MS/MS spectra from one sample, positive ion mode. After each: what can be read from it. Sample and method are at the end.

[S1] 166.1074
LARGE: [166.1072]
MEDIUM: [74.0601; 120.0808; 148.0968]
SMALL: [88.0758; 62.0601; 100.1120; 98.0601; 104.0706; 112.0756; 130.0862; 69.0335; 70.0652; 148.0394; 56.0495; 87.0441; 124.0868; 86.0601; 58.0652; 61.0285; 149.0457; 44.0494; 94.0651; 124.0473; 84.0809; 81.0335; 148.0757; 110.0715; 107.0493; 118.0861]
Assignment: Composition C6H16NO4+; not identified further. Estimated probability 1.00. Collision energy 30.
Peak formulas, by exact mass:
- m/z 166.1072 C6H16NO4+ (precursor)
- m/z 148.0968 C6H14NO3+ loss of H2O
- m/z 130.0862 C6H12NO2+ loss of 2 H2O
- m/z 118.0861 C5H12NO2+ loss of CH4O2
- m/z 112.0756 C6H10NO+ loss of 3 H2O
- m/z 104.0706 C4H10NO2+ loss of C2H6O2
- m/z 98.0601 C5H8NO+ loss of CH8O3
- m/z 94.0651 C6H8N+ loss of H8O4
- m/z 88.0758 C4H10NO+ loss of C2H6O3
- m/z 87.0441 C4H7O2+ loss of C2H9NO2
- m/z 86.0601 C4H8NO+ loss of C2H8O3
- m/z 84.0809 C5H10N+ loss of CH6O4
- m/z 81.0335 C5H5O+ loss of CH11NO3
- m/z 74.0601 C3H8NO+ loss of C3H8O3
- m/z 70.0652 C4H8N+ loss of C2H8O4
- m/z 69.0335 C4H5O+ loss of C2H11NO3
- m/z 62.0601 C2H8NO+ loss of C4H8O3
- m/z 61.0285 C2H5O2+ loss of C4H11NO2
- m/z 58.0652 C3H8N+ loss of C3H8O4
- m/z 56.0495 C3H6N+ loss of C3H10O4
- m/z 44.0494 C2H6N+ loss of C4H10O4

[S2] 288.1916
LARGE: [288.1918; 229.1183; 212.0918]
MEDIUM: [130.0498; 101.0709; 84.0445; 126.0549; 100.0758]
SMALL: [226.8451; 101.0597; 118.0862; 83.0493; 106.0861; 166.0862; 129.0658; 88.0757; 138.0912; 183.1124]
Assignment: Ion C13H26N3O4+, likely [M]+ of C13H26N3O4; structure open. Class: Carboxylic acids and derivatives. Estimated probability 0.90. Collision energy 30.
Ranked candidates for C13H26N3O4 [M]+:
- C[N+](C)(C)CCCCC(=O)NC(CCC(N)=O)C(=O)O (in silico) (20%)
- not listed (80%)
Peak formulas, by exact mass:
- m/z 288.1918 C13H26N3O4+ (precursor)
- m/z 229.1183 C10H17N2O4+ loss of C3H9N
- m/z 130.0498 C5H8NO3+ loss of C8H18N2O
- m/z 129.0658 C5H9N2O2+ loss of C8H17NO2
- m/z 126.0549 C6H8NO2+ loss of C7H18N2O2
- m/z 118.0862 C5H12NO2+ loss of C8H14N2O2
- m/z 106.0861 C4H12NO2+ loss of C9H14N2O2
- m/z 101.0709 C4H9N2O+ loss of C9H17NO3
- m/z 101.0597 C5H9O2+ loss of C8H17N3O2
- m/z 100.0758 C5H10NO+ loss of C8H16N2O3
- m/z 88.0757 C4H10NO+
- m/z 84.0445 C4H6NO+
- m/z 83.0493 C5H7O+

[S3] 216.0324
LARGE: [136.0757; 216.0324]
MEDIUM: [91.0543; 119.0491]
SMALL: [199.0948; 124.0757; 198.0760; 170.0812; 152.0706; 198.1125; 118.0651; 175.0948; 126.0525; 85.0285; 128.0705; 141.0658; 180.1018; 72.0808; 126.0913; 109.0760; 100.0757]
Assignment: Composition C8H10NO4S+; not identified further. Estimated probability 0.96. Collision energy 30.
Ranked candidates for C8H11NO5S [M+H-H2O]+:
- [3-(2-amino-1-hydroxyethyl)phenyl] hydrogen sulfate, NCC(O)c1cccc(OS(=O)(=O)O)c1 (13%)
- [4-(2-amino-1-hydroxyethyl)phenyl] hydrogen sulfate, NCC(O)c1ccc(OS(=O)(=O)O)cc1 (10%)
- not listed (77%)
Peak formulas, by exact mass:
- m/z 216.0324 C8H10NO4S+ (precursor)
- m/z 136.0757 C8H10NO+ loss of SO3
- m/z 119.0491 C8H7O+ loss of H3NO3S
- m/z 91.0543 C7H7+ loss of CH3NO4S

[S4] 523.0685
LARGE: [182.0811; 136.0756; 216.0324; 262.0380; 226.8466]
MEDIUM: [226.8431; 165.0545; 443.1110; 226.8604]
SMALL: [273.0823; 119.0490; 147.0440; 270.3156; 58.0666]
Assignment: Composition C18H23N2O12S2+; not identified further. Class: Carboxylic acids and derivatives. Estimated probability 0.99. Collision energy 30.
Ranked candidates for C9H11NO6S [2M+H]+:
- tyrosine O-sulfate, NC(Cc1ccc(OS(=O)(=O)O)cc1)C(=O)O (30%)
- not listed (70%)
Peak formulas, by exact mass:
- m/z 443.1110 C18H23N2O9S+ loss of SO3
- m/z 262.0380 C9H12NO6S+
- m/z 216.0324 C8H10NO4S+
- m/z 182.0811 C9H12NO3+
- m/z 165.0545 C9H9O3+
- m/z 147.0440 C9H7O2+
- m/z 136.0756 C8H10NO+
- m/z 119.0490 C8H7O+

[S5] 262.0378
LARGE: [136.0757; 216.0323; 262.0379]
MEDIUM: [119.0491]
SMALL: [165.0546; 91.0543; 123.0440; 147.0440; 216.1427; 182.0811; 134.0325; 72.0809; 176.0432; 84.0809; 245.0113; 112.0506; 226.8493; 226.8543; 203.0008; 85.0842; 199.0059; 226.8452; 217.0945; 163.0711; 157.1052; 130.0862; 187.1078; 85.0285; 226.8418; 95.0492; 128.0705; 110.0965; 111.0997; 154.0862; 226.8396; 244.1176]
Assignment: Composition C9H12NO6S+; not identified further. Class: Carboxylic acids and derivatives. Estimated probability 1.00. Collision energy 30.
Peak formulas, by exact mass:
- m/z 262.0379 C9H12NO6S+ (precursor)
- m/z 216.0323 C8H10NO4S+ loss of CH2O2
- m/z 182.0811 C9H12NO3+ loss of SO3
- m/z 165.0546 C9H9O3+ loss of H3NO3S
- m/z 136.0757 C8H10NO+ loss of CH2O5S
- m/z 123.0440 C7H7O2+ loss of C2H5NO4S
- m/z 119.0491 C8H7O+ loss of CH5NO5S
- m/z 91.0543 C7H7+ loss of C2H5NO6S

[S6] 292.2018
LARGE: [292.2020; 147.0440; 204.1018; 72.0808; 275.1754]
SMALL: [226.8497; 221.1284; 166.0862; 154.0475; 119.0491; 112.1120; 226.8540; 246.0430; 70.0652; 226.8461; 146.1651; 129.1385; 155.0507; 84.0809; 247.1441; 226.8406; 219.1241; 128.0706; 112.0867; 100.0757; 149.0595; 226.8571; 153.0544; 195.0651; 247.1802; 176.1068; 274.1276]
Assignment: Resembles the [M+H]+ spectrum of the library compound (NCCCCNCCCNC(=O)C=Cc1ccccc1, m/z 276.2070); the precursor differs by +O. Ion C16H26N3O2+, neutral C16H25N3O2. The formula is firmer than the structure. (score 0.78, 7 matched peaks). Collision energy 30.
Peak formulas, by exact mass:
- m/z 292.2020 C16H26N3O2+ (precursor)
- m/z 275.1754 C16H23N2O2+ loss of NH3
- m/z 221.1284 C12H17N2O2+ loss of C4H9N
- m/z 204.1018 C12H14NO2+ loss of C4H12N2
- m/z 147.0440 C9H7O2+ loss of C7H19N3
- m/z 119.0491 C8H7O+ loss of C8H19N3O
- m/z 112.1120 C7H14N+ loss of C9H12N2O2
- m/z 72.0808 C4H10N+

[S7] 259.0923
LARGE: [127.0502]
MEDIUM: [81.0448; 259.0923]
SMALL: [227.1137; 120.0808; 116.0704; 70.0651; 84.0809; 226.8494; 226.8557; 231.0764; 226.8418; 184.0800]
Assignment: Ion C10H15N2O6+, likely [M+H]+ of C10H14N2O6; structure open. Estimated probability 0.97. Collision energy 30.
Ranked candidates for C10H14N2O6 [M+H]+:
- Imidazoleacetic acid riboside, O=C(O)Cc1cn(C2OC(CO)C(O)C2O)cn1 (35%)
- O=C(O)Cc1cncn1C1OC(CO)C(O)C1O (5%)
- not listed (60%)
Peak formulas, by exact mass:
- m/z 259.0923 C10H15N2O6+ (precursor)
- m/z 127.0502 C5H7N2O2+ loss of C5H8O4
- m/z 81.0448 C4H5N2+ loss of C6H10O6

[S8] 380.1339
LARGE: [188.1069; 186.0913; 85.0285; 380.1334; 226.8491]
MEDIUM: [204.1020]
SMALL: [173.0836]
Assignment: Composition C18H22NO8+; not identified further. This ion alone may not settle the call. Estimated probability 0.91. Collision energy 30.
Peak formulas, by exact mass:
- m/z 380.1334 C18H22NO8+ (precursor)
- m/z 204.1020 C12H14NO2+ loss of C6H8O6
- m/z 188.1069 C12H14NO+ loss of C6H8O7
- m/z 186.0913 C12H12NO+ loss of C6H10O7
- m/z 85.0285 C4H5O2+

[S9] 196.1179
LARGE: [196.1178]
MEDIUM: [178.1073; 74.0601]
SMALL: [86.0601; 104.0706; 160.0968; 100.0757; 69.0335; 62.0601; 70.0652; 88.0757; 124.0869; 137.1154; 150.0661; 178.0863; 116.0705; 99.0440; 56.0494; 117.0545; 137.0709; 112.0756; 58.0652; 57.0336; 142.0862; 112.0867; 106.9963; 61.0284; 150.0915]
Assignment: Ion C7H18NO5+, likely [M+H]+ of C7H17NO5; structure open. Estimated probability 0.99. Collision energy 30.
Peak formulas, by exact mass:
- m/z 196.1178 C7H18NO5+ (precursor)
- m/z 178.1073 C7H16NO4+ loss of H2O
- m/z 160.0968 C7H14NO3+ loss of 2 H2O
- m/z 142.0862 C7H12NO2+ loss of 3 H2O
- m/z 117.0545 C5H9O3+ loss of C2H9NO2
- m/z 116.0705 C5H10NO2+ loss of C2H8O3
- m/z 112.0756 C6H10NO+ loss of CH8O4
- m/z 104.0706 C4H10NO2+ loss of C3H8O3
- m/z 100.0757 C5H10NO+ loss of C2H8O4
- m/z 99.0440 C5H7O2+ loss of C2H11NO3
- m/z 88.0757 C4H10NO+ loss of C3H8O4
- m/z 86.0601 C4H8NO+ loss of C3H10O4
- m/z 74.0601 C3H8NO+ loss of C4H10O4
- m/z 70.0652 C4H8N+ loss of C3H10O5
- m/z 69.0335 C4H5O+ loss of C3H13NO4
- m/z 62.0601 C2H8NO+ loss of C5H10O4
- m/z 61.0284 C2H5O2+ loss of C5H13NO3
- m/z 58.0652 C3H8N+ loss of C4H10O5
- m/z 57.0336 C3H5O+ loss of C4H13NO4
- m/z 56.0494 C3H6N+ loss of C4H12O5

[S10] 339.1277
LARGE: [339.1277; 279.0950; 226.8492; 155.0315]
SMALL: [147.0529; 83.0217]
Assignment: Unassigned. Collision energy 30.

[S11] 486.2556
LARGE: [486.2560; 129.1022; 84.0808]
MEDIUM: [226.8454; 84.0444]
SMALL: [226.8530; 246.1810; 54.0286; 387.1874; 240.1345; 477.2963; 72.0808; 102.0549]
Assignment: Composition C21H36N5O8+; not identified further. Estimated probability 0.91. Collision energy 30.
Peak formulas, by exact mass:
- m/z 486.2560 C21H36N5O8+ (precursor)
- m/z 387.1874 C16H27N4O7+ loss of C5H9NO
- m/z 246.1810 C11H24N3O3+
- m/z 240.1345 C11H18N3O3+
- m/z 129.1022 C6H13N2O+
- m/z 102.0549 C4H8NO2+
- m/z 84.0808 C5H10N+
- m/z 84.0444 C4H6NO+
- m/z 72.0808 C4H10N+

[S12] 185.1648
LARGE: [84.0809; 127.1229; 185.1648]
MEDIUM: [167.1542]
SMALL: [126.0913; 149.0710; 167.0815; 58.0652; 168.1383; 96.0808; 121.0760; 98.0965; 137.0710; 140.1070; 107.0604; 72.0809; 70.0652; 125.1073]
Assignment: Composition C10H21N2O+; not identified further. Estimated probability 0.98. Collision energy 30.
Peak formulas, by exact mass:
- m/z 185.1648 C10H21N2O+ (precursor)
- m/z 167.1542 C10H19N2+ loss of H2O
- m/z 127.1229 C7H15N2+ loss of C3H6O
- m/z 126.0913 C7H12NO+ loss of C3H9N
- m/z 84.0809 C5H10N+ loss of C5H11NO

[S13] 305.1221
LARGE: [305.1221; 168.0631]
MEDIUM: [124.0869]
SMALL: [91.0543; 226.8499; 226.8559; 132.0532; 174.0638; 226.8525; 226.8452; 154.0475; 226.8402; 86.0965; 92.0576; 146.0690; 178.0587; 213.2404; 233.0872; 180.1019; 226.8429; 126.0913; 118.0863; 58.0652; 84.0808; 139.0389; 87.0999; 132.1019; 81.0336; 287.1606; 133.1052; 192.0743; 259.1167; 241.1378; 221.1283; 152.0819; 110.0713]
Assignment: Ion C12H18N4NaO4+, likely [M+Na]+ of C12H18N4O4; structure open. Estimated probability 0.96. Collision energy 30.
Peak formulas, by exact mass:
- m/z 305.1221 C12H18N4NaO4+ (precursor)
- m/z 174.0638 C7H9N3NaO+ loss of C5H9NO3
- m/z 168.0631 C6H11NNaO3+ loss of C6H7N3O
- m/z 154.0475 C5H9NNaO3+ loss of C7H9N3O
- m/z 132.0532 C5H7N3Na+ loss of C7H11NO4
- m/z 124.0869 C6H10N3+ loss of C6H8NNaO4
- m/z 91.0543 C7H7+
- m/z 86.0965 C5H12N+

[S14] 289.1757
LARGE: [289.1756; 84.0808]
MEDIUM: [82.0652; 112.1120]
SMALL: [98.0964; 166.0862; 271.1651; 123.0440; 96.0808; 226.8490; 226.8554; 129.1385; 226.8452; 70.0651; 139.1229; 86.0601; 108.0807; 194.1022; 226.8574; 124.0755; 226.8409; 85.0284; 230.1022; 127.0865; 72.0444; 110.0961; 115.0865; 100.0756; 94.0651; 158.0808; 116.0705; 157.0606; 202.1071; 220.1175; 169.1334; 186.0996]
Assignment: Composition C13H25N2O5+; not identified further. Estimated probability 0.99. Collision energy 30.
Peak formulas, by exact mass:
- m/z 289.1756 C13H25N2O5+ (precursor)
- m/z 271.1651 C13H23N2O4+ loss of H2O
- m/z 129.1385 C7H17N2+ loss of C6H8O5
- m/z 123.0440 C7H7O2+ loss of C6H18N2O3
- m/z 112.1120 C7H14N+ loss of C6H11NO5
- m/z 98.0964 C6H12N+ loss of C7H13NO5
- m/z 96.0808 C6H10N+ loss of C7H15NO5
- m/z 84.0808 C5H10N+
- m/z 82.0652 C5H8N+
- m/z 70.0651 C4H8N+

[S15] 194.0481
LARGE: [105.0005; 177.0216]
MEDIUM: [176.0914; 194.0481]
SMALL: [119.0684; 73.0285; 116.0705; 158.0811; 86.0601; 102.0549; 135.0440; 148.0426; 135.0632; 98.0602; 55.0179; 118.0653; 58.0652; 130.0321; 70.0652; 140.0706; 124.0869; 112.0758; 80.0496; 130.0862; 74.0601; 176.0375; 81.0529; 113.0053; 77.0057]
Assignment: Composition C6H12NO4S+; not identified further. Class: Carboxylic acids and derivatives. Estimated probability 1.00. Collision energy 30.
Peak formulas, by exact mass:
- m/z 194.0481 C6H12NO4S+ (precursor)
- m/z 177.0216 C6H9O4S+ loss of NH3
- m/z 116.0705 C5H10NO2+ loss of CH2O2S
- m/z 105.0005 C3H5O2S+ loss of C3H7NO2
- m/z 102.0549 C4H8NO2+ loss of C2H4O2S
- m/z 86.0601 C4H8NO+ loss of C2H4O3S
- m/z 73.0285 C3H5O2+ loss of C3H7NO2S

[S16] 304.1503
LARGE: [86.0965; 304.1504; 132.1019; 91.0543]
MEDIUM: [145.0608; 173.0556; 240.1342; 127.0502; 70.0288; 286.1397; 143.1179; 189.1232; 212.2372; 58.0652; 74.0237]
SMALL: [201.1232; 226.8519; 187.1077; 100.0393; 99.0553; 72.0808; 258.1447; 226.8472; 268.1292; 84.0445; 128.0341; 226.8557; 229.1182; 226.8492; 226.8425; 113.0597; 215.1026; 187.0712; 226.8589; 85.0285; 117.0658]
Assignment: Ion C12H22N3O6+, likely [M+H]+ of C12H21N3O6; structure open. Class: Polypeptides. Estimated probability 0.95. Collision energy 30.
Ranked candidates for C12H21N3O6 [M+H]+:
- Asp-Gly-Leu, CC(C)CC(NC(=O)CNC(=O)C(N)CC(=O)O)C(=O)O (16%)
- Asp-Gly-Ile, CCC(C)C(NC(=O)CNC(=O)C(N)CC(=O)O)C(=O)O (9%)
- not listed (75%)
Peak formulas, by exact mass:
- m/z 304.1504 C12H22N3O6+ (precursor)
- m/z 286.1397 C12H20N3O5+ loss of H2O
- m/z 268.1292 C12H18N3O4+ loss of 2 H2O
- m/z 258.1447 C11H20N3O4+ loss of CH2O2
- m/z 240.1342 C11H18N3O3+ loss of CH2O2 + H2O
- m/z 229.1182 C10H17N2O4+ loss of C2H5NO2
- m/z 201.1232 C9H17N2O3+ loss of C3H5NO3
- m/z 189.1232 C8H17N2O3+ loss of C4H5NO3
- m/z 187.1077 C8H15N2O3+ loss of C4H7NO3
- m/z 173.0556 C6H9N2O4+ loss of C6H13NO2
- m/z 145.0608 C5H9N2O3+ loss of C7H13NO3
- m/z 143.1179 C7H15N2O+ loss of C5H7NO5
- m/z 132.1019 C6H14NO2+ loss of C6H8N2O4
- m/z 128.0341 C5H6NO3+ loss of C7H16N2O3
- m/z 127.0502 C5H7N2O2+ loss of C7H15NO4
- m/z 100.0393 C4H6NO2+
- m/z 99.0553 C4H7N2O+
- m/z 91.0543 C7H7+
- m/z 86.0965 C5H12N+
- m/z 84.0445 C4H6NO+
- m/z 74.0237 C2H4NO2+
- m/z 72.0808 C4H10N+
- m/z 70.0288 C3H4NO+
- m/z 58.0652 C3H8N+

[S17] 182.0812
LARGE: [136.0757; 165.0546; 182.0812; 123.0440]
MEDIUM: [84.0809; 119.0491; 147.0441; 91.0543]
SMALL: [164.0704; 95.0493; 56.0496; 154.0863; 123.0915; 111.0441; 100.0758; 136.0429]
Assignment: Tyrosine, C9H11NO3, [M+H]+, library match (level 2). SMILES NC(Cc1ccc(O)cc1)C(=O)O. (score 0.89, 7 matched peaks). Collision energy 30.
Peak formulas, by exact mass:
- m/z 182.0812 C9H12NO3+ (precursor)
- m/z 165.0546 C9H9O3+ loss of NH3
- m/z 147.0441 C9H7O2+ loss of H2O + NH3
- m/z 136.0757 C8H10NO+ loss of CH2O2
- m/z 123.0440 C7H7O2+ loss of C2H5NO
- m/z 119.0491 C8H7O+ loss of CH5NO2
- m/z 95.0493 C6H7O+ loss of C3H5NO2
- m/z 91.0543 C7H7+ loss of C2H5NO3

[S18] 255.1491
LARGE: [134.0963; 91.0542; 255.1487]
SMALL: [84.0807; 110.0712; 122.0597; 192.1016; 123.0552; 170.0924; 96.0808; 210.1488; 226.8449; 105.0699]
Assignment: Composition C16H19N2O+; not identified further. Estimated probability 0.99. Collision energy 30.
Peak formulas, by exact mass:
- m/z 255.1487 C16H19N2O+ (precursor)
- m/z 134.0963 C9H12N+ loss of C7H7NO
- m/z 122.0597 C7H8NO+ loss of C9H11N
- m/z 91.0542 C7H7+ loss of C9H12N2O
- m/z 84.0807 C5H10N+ loss of C11H9NO
